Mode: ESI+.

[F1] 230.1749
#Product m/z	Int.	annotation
72.0801	3
96.0813	3
110.0969	4
128.1061	3
156.1734	7	C10H22N+ (C2H2O3 lost)
166.1589	38	C11H20N+ (CH2O2 + H2O lost)
184.1694	100	C11H22NO+ (CH2O2 lost)
185.1737	12
Interpretation: Ion C12H24NO3+, likely [M+H]+ of C12H23NO3; structure open. Class: Carboxylic acids and derivatives. RT 3.5 min.

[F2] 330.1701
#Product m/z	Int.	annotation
85.0291	4	C4H5O2+
86.0955	8	C5H12N+
105.0318	5
112.0741	7
135.0432	100	C8H7O2+
136.0471	9
149.0208	4
149.0595	22	C9H9O2+
164.1065	5	C10H14NO+
166.1206	5
169.0634	4
175.0437	3
184.0737	3
197.0608	5
199.0728	7
201.0529	5
227.0710	11
257.1089	4
330.1695	27	precursor
Interpretation: Ion formula C19H24NO4+; adduct and structure open. Another ion of the same compound would help confirm this. RT 4.7 min.

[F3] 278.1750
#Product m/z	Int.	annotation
95.0842	4
103.0535	8	C8H7+
105.0695	4	C8H9+
118.0649	6	C8H8N+
119.0723	31	C8H9N+•
120.0799	31	C8H10N+
130.0647	11	C9H8N+
131.0493	4
132.0798	5	C9H10N+
144.0808	7	C10H10N+
145.0868	3
158.0962	3
189.0535	4
204.1750	5	C14H22N+ (C2H2O3 lost)
214.1592	31	C15H20N+ (CH2O2 + H2O lost)
215.1630	3
232.1694	100	C15H22NO+ (CH2O2 lost)
233.1730	13
Interpretation: Ion C16H24NO3+, likely [M+H]+ of C16H23NO3; structure open. RT 4.4 min.
Candidates for C16H23NO3 [M+H]+, with the chance of each: 0.18 CCCCCC(=O)CNC(Cc1ccccc1)C(=O)O (in silico); 0.82 something else

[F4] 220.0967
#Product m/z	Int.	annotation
79.0538	14	C6H7+
91.0536	11	C7H7+
95.0477	4
103.0534	42	C8H7+
105.0693	100	C8H9+
106.0716	7
107.0494	10	C7H7O+
115.0529	4
120.0799	7	C8H10N+
128.0611	13	C10H8+•
129.0691	25	C10H9+ (C2H5NO3 lost)
130.0658	11	C9H8N+ (C3H6O3 lost)
131.0509	4
144.0793	14
146.0972	10
155.0587	5
156.0800	32	C11H10N+ (CH2O2 + H2O lost)
157.0635	4
157.0811	4
174.0920	22
175.0981	5
220.0984	4	precursor
Interpretation: Ion formula C12H14NO3+; adduct and structure open. RT 3.6 min.

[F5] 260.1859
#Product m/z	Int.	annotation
84.0800	4
85.0284	100	C4H5O2+
86.0322	4
129.0778	8
131.0024	10
131.0494	26	C9H7O+
132.0543	5
144.1025	15	C7H14NO2+
149.0122	15
150.9828	5
189.0568	26
190.0581	6
201.1144	14
260.1854	14	precursor
Interpretation: Ion formula C13H26NO4+; adduct and structure open. RT 3.6 min.

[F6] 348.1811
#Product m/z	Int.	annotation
86.0964	9	C5H12N+
112.0752	6	C6H10NO+
135.0436	100	C8H7O2+
136.0473	8
141.0700	3
147.0446	4
149.0224	5	C8H5O3+
169.0648	4
199.0760	6	C13H11O2+
227.0703	10
330.1699	28	C19H24NO4+ (H2O lost)
331.1733	5
Interpretation: Ion C19H26NO5+, likely [M+H]+ of C19H25NO5; structure open. RT 4.7 min.
Candidates for C19H25NO5 [M+H]+, with the chance of each: 0.18 O=C(C=CCCC(O)C(O)c1ccc2c(c1)OCO2)N1CCCCC1 (in silico); 0.82 something else

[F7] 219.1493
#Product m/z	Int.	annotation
103.0536	49	C8H7+
105.0453	3
110.0706	7
131.0486	100	C9H7O+ (C4H12N2 lost)
132.0526	13
202.1208	6
Interpretation: Ion C13H19N2O+, likely [M+H]+ of C13H18N2O; structure open. Class: Cinnamic acids and derivatives. RT 3.2 min.
Candidates for C13H18N2O [M+H]+, with the chance of each: 0.16 Cinnamoyl putrescin, NCCCCNC(=O)C=Cc1ccccc1; 0.84 something else

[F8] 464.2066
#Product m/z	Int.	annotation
76.0215	8	C2H6NS+
79.0535	4
84.0443	6	C4H6NO+
84.0810	4
116.0146	7
129.1023	6	C6H13N2O+
130.0497	20	C5H8NO3+
139.1112	100	C9H15O+
140.1155	19
142.0322	5	C6H8NOS+
144.0101	8	C5H6NO2S+
162.0220	43	C5H8NO3S+
177.0317	10
179.0475	47
196.1166	9	C7H18NO5+
214.1238	6
216.0325	4
233.0585	26
245.0582	6
299.1394	5
308.0930	20
309.0945	8
Interpretation: Ion C19H34N3O8S+, likely [M+H]+ of C19H33N3O8S; structure open. Class: Carboxylic acids and derivatives. RT 3.7 min.
Candidates for C19H33N3O8S [M+H]+, with the chance of each: 0.43 GSHNA, CCCCCC1OC(O)CC1SCC(NC(=O)CCC(N)C(=O)O)C(=O)NCC(=O)O; 0.22 4-hydroxynonenal glutathione, CCCCCC(O)C(CC=O)SCC(NC(=O)CCC(N)C(=O)O)C(=O)NCC(=O)O; 0.03 CCCCCC(O)CC=C(O)NC(CCC(=O)NC(CS)C(=O)NCC(=O)O)C(=O)O; 0.32 something else

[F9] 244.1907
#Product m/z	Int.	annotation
86.0953	5	C5H12N+
95.0865	9
96.0795	4
128.1069	3
130.1222	31	C7H16NO+
142.1217	9	C8H16NO+
156.1360	3
170.1906	4	C11H24N+ (C2H2O3 lost)
172.0863	4
178.1606	5
180.1736	26	C12H22N+ (CH2O2 + H2O lost)
198.0627	3
198.1850	100	C12H24NO+ (CH2O2 lost)
199.1879	6
216.0774	4
Interpretation: Ion C13H26NO3+, likely [M+H]+ of C13H25NO3; structure open. RT 4.0 min.

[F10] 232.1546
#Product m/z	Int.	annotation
85.0277	100	C4H5O2+
86.0376	5
114.0667	10
144.1007	11	C7H14NO2+ (C4H8O2 lost)
173.0822	5
230.1590	6
232.1555	11	precursor
Interpretation: Ion formula C11H22NO4+; adduct and structure open. RT 0.5 min.

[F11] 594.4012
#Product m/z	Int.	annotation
149.0948	3
161.1311	5
255.2106	26	C19H27+
256.2148	6
273.2213	4	C19H29O+
301.0717	14
435.2729	21	C25H39O6+
436.2782	4
547.3638	4	C32H51O7+ (CH5NO lost)
576.3900	100	C33H54NO7+ (H2O lost)
577.3928	37
578.3939	8
594.4012	22	precursor
Interpretation: Ion C33H56NO8+, likely [M+H]+ of C33H55NO8; structure open. RT 4.1 min.
Candidates for C33H55NO8 [M+H]+, with the chance of each: 0.18 CC1CNC2(OC3CC4C5CCC6CC(OC7OC(CO)C(O)C(O)C7O)CCC6(C)C5CCC4(C)C3C2C)C(O)C1 (in silico); 0.82 something else

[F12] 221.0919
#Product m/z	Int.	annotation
86.0970	4
115.0529	3
120.0785	4
124.0761	7	C7H10NO+ (C4H3NO2 lost)
130.0650	83	C9H8N+ (C2H5NO3 lost)
131.0696	8
132.0443	100	C8H6NO+ (C3H7NO2 lost)
133.0491	6
157.0755	31	C10H9N2+ (CH2O2 + H2O lost)
158.0601	96	C10H8NO+ (CH5NO2 lost)
159.0637	13
175.0862	27	C10H11N2O+ (CH2O2 lost)
Interpretation: Ion C11H13N2O3+, likely [M+H]+ of C11H12N2O3; structure open. RT 0.5 min.
Candidates for C11H12N2O3 [M+H]+, with the chance of each: 0.39 Oxindolylalanine, NC(CC1C(=O)Nc2ccccc21)C(=O)O; 0.05 2-amino-3-(3-hydroxyindol-3-yl)propanoic acid, NC(CC1(O)C=Nc2ccccc21)C(=O)O; 0.04 2-(3-amino-2-oxo-3,4-dihydro-1H-quinolin-4-yl)acetic acid, NC1C(=O)Nc2ccccc2C1CC(=O)O; 0.03 NC1CC2(O)C(O)c3ccccc3N2C1=O (in silico); 0.49 something else

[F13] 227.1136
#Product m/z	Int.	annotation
70.0654	14	C4H8N+
95.0599	6	C5H7N2+
96.0798	6	C6H10N+
110.0708	93	C5H8N3+
114.0551	9	C5H8NO2+
114.0916	4
122.0709	10	C6H8N3+
124.0754	5	C7H10NO+
142.0857	100	C7H12NO2+ (C2H3N3O lost)
143.0893	4
156.0758	26	C6H10N3O2+ (C3H5NO lost)
164.0811	7	C8H10N3O+ (CH5NO2 lost)
170.0814	4
Interpretation: Ion formula C9H15N4O3+; adduct and structure open. RT 0.3 min.

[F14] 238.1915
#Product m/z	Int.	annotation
83.0595	4
95.0603	100	C5H7N2+
96.0620	3
112.0864	47	C5H10N3+
113.0881	3
238.1929	10	precursor
Interpretation: Ion C13H24N3O+, likely [M+H]+ of C13H23N3O; structure open. RT 4.1 min.

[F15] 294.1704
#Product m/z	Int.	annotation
95.0518	5
107.0502	7
112.1118	4	C7H14N+
119.0496	16	C8H7O+
121.0654	7	C8H9O+
123.0434	38	C7H7O2+
130.1216	5	C7H16NO+
134.0608	14
135.0673	83	C8H9NO+•
136.0742	28
137.0764	6
146.0585	15
147.0419	11
148.0747	6	C9H10NO+
165.0538	15	C9H9O3+
167.0276	3
187.0994	4
220.1714	5
230.1547	30
231.1530	4
248.1636	100	C15H22NO2+ (CH2O2 lost)
249.1667	16
Interpretation: Ion formula C16H24NO4+; adduct and structure open. RT 3.7 min.

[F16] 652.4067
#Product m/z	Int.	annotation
255.2098	4
273.2217	19	C19H29O+
274.2246	5
383.2955	15
384.2982	5
412.3218	31	C27H42NO2+
413.3246	10
430.3326	39
431.3352	12
472.3420	17	C29H46NO4+
473.3439	5
490.3517	7	C29H48NO5+
592.3855	100	C33H54NO8+ (C2H4O2 lost)
593.3873	36
594.3899	7
634.3935	4	C35H56NO9+ (H2O lost)
652.4051	88	precursor
Interpretation: Ion C35H58NO10+, likely [M+H]+ of C35H57NO10; structure open. RT 4.0 min.
Candidates for C35H57NO10 [M+H]+, with the chance of each: 0.15 CC(=O)OC1CC(CO)CNC12OC1CC3C4CCC5CC(OC6OC(CO)C(O)C(O)C6O)CCC5(C)C4CCC3(C)C1C2C (in silico); 0.85 something else

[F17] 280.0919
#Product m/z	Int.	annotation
86.0962	12	C5H12N+
104.1066	34	C5H14NO+ choline
146.9801	4
164.9288	9
221.0186	100	C5H11NaO6P+ (C3H9N lost)
222.0208	4
280.0894	6	precursor
Interpretation: C8H20NO6P, seen as [M+Na]+; assigned to Glycero-3-phosphocholine, C[N+](C)(C)CCOP(=O)([O-])OCC(O)CO. Class: Glycerophospholipids. RT 0.2 min.
Candidates for C8H20NO6P [M+Na]+, with the chance of each: 0.96 Glycero-3-phosphocholine, C[N+](C)(C)CCOP(=O)([O-])OCC(O)CO; 0.04 something else

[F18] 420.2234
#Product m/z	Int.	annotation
70.0639	15
86.0953	5	C5H12N+
97.1009	9	C7H13+
116.0704	100	C5H10NO2+
117.0744	14
125.0958	5	C8H13O+
136.0736	8
184.0719	9
212.1606	10
240.1595	47	C13H22NO3+
258.1707	75
259.1710	15
Interpretation: Ion C19H34NO9+, likely [M+H]+ of C19H33NO9; structure open. RT 3.6 min.

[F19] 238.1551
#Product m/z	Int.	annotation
95.0592	9	C5H7N2+
112.0792	7
122.0959	10	C8H12N+
136.0871	22	C7H10N3+
137.0908	4
138.1000	5
148.0860	11	C8H10N3+ (C4H10O2 lost)
149.0925	5
149.1093	4
150.1028	61	C8H12N3+ (C4H8O2 lost)
151.1046	8
162.1022	12	C9H12N3+ (C3H8O2 lost)
163.1086	6
164.1177	14	C9H14N3+ (C3H6O2 lost)
177.1265	6
178.1339	5	C10H16N3+ (C2H4O2 lost)
179.1412	12	C10H17N3+•
192.1490	100	C11H18N3+ (CH2O2 lost)
193.1505	5
194.0954	7
194.1676	5
238.1552	23	precursor
Interpretation: Ion C12H20N3O2+, likely [M+H]+ of C12H19N3O2; structure open. RT 4.1 min.

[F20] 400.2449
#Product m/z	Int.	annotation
95.0602	25	C5H7N2+
112.0866	36	C5H10N3+
220.1808	7	C13H22N3+
238.1913	100	C13H24N3O+
239.1944	12
400.2452	5	precursor
Interpretation: Ion C19H34N3O6+, likely [M+H]+ of C19H33N3O6; structure open. RT 3.9 min.
Candidates for C19H33N3O6 [M+H]+, with the chance of each: 0.18 CCCCCCCC(=O)NCCc1cncn1C1OC(CO)C(O)C(O)C1O (in silico); 0.82 something else

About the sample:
Source given for the study: food metagenome
MS platform: maXis
Sample: method: C18 reverse phase UHPLC, ESI positive, Bruker maXis impact HD; extract: ethanol-water (19:1); setting: solid material, frozen; material: Egg_omelet_or_scrambled_egg_with_meat_made_without_fat
Project: GFOP - Food - Beverage - Data set 1
